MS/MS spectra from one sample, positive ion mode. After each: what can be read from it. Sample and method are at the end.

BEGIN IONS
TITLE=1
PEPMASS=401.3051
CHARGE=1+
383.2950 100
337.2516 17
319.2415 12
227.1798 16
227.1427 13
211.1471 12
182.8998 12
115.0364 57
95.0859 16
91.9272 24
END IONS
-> Composition C26H41O3+; not identified further. (p = 0.98). Retention time: 6.1 min.
Peak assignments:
383.2950 C26H39O2+ loss of H2O
337.2516 C24H33O+ loss of C2H8O2
319.2415 C24H31+ loss of C2H10O3
227.1798 C17H23+ loss of C9H18O3
227.1427 C16H19O+ loss of C10H22O2
95.0859 C7H11+

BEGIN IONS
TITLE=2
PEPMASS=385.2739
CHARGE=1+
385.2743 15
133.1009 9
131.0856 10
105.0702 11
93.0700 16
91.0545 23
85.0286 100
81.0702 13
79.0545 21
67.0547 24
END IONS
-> Composition C25H37O3+; not identified further. (p = 1.00). Retention time: 6.2 min.
Peak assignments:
385.2743 C25H37O3+ precursor
133.1009 C10H13+
131.0856 C10H11+
105.0702 C8H9+
93.0700 C7H9+
91.0545 C7H7+
85.0286 C4H5O2+
81.0702 C6H9+
79.0545 C6H7+
67.0547 C5H7+

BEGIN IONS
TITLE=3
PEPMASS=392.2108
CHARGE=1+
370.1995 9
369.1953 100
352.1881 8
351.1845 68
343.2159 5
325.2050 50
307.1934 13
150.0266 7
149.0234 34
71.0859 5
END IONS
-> Not annotated. Retention time: 6.2 min.

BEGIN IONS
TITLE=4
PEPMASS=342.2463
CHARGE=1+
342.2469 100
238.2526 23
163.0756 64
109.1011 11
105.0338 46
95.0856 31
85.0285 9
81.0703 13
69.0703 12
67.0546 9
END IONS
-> C19H36NO2S+ fits the precursor and fragments; [M+H]+ of C19H35NO2S. Structure not assigned. Retention time: 6.6 min.
Peak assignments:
342.2469 C19H36NO2S+ precursor
238.2526 C16H32N+ loss of C3H4O2S
163.0756 C10H11O2+ loss of C9H25NS
109.1011 C8H13+
105.0338 C7H5O+
95.0856 C7H11+
85.0285 C4H5O2+
81.0703 C6H9+
69.0703 C5H9+
67.0546 C5H7+

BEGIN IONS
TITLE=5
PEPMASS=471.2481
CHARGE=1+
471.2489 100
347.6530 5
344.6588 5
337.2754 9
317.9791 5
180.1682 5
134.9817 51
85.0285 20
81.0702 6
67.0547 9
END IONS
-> Ion C22H41NaO7P+, likely [M+Na]+ of C22H41O7P; structure open. (p = 0.90). Retention time: 6.7 min.
Peak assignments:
471.2489 C22H41NaO7P+ precursor
337.2754 C21H37O3+ loss of CH4NaO4P
134.9817 CH5NaO4P+
85.0285 C4H5O2+
81.0702 C6H9+
67.0547 C5H7+
Possible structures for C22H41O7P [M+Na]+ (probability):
CCCCCC=CCC=CCCCCCCCC(=O)OCC(O)COP(=O)(O)OC 55%
CCCCCC=CCC=CCCCCCCCC(=O)OC(CO)COP(=O)(O)OC (in silico) 6%
none of these 39%

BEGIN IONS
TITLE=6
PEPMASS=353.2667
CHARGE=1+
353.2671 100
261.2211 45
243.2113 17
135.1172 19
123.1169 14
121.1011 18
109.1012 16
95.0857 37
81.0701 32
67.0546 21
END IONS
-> Lipid MG 18:3 (C21H36O4, [M+H]+); chains and positions are not fixed. (p = 0.92). Retention time: 6.9 min.
Peak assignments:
353.2671 C21H37O4+ precursor
261.2211 C18H29O+ loss of C3H8O3
243.2113 C18H27+ loss of C3H10O4
135.1172 C10H15+
123.1169 C9H15+
121.1011 C9H13+
109.1012 C8H13+
95.0857 C7H11+
81.0701 C6H9+
67.0546 C5H7+

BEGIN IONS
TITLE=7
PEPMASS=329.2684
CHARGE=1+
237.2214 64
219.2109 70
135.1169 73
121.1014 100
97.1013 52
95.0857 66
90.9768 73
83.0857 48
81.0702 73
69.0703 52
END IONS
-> Ion C19H37O4+, likely [M+H]+ of C19H36O4; structure open. (p = 0.95). Retention time: 7.1 min.
Peak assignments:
237.2214 C16H29O+ loss of C3H8O3
219.2109 C16H27+ loss of C3H10O4
135.1169 C10H15+ loss of C9H22O4
121.1014 C9H13+
97.1013 C7H13+
95.0857 C7H11+
83.0857 C6H11+
81.0702 C6H9+
69.0703 C5H9+

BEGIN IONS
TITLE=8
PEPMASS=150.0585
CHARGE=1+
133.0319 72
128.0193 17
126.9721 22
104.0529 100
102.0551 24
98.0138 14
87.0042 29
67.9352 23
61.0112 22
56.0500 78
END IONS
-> Composition C5H12NO2S+; not identified further. Possibly formed in the source. (p = 1.00). Retention time: 7.6 min.
Peak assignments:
133.0319 C5H9O2S+ loss of NH3
104.0529 C4H10NS+ loss of CH2O2
102.0551 C4H8NO2+ loss of CH4S
61.0112 C2H5S+ loss of C3H7NO2
56.0500 C3H6N+ loss of C2H6O2S

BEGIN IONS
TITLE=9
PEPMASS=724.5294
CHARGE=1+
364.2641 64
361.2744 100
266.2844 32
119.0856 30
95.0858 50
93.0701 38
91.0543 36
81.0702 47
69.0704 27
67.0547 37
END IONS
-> Composition C41H75NO7P+; not identified further. Likely class: Glycerophospholipids. (p = 1.00). Retention time: 7.8 min.
Peak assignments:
364.2641 C25H34NO+
361.2744 C23H37O3+
266.2844 C18H36N+
119.0856 C9H11+
95.0858 C7H11+
93.0701 C7H9+
91.0543 C7H7+
81.0702 C6H9+
69.0704 C5H9+
67.0547 C5H7+

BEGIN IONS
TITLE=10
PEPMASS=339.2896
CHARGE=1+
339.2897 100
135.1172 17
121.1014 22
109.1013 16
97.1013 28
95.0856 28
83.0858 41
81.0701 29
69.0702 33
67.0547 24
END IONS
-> Composition C21H39O3+; not identified further. Likely class: Glycerolipids. (p = 1.00). Retention time: 7.8 min.
Peak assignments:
339.2897 C21H39O3+ precursor
135.1172 C10H15+
121.1014 C9H13+
109.1013 C8H13+
97.1013 C7H13+
95.0856 C7H11+
83.0858 C6H11+
81.0701 C6H9+
69.0702 C5H9+
67.0547 C5H7+

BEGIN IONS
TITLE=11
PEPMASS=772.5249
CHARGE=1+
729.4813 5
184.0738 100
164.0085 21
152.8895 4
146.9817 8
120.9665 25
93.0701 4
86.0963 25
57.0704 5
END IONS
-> Composition C43H76NNaO7P+; not identified further. Likely class: Glycerophospholipids. This ion alone may not settle the call. (p = 0.97). Retention time: 7.9 min.
Peak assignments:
729.4813 C41H71NaO7P+ loss of C2H5N
164.0085 C2H8NNaO4P+
146.9817 C2H5NaO4P+
93.0701 C7H9+
86.0963 C5H12N+
57.0704 C4H9+

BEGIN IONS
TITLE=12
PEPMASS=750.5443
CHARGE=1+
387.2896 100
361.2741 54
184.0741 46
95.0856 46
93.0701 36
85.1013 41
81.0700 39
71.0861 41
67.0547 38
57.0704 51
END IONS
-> Composition C43H77NO7P+; not identified further. (p = 0.99). Retention time: 7.9 min.
Peak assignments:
387.2896 C25H39O3+
361.2741 C23H37O3+
184.0741 C5H15NO4P+
95.0856 C7H11+
93.0701 C7H9+
85.1013 C6H13+
81.0700 C6H9+
71.0861 C5H11+
67.0547 C5H7+
57.0704 C4H9+

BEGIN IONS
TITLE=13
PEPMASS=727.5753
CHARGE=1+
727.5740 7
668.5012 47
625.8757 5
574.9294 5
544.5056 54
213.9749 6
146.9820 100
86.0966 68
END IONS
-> Ion C39H81N2NaO6P+, likely [M+Na]+ of C39H81N2O6P; structure open. (p = 0.90). Retention time: 8.2 min.
Peak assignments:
727.5740 C39H81N2NaO6P+ precursor
668.5012 C36H72NNaO6P+ loss of C3H9N
544.5056 C34H67NNaO2+ loss of C5H14NO4P
146.9820 C2H5NaO4P+
86.0966 C5H12N+
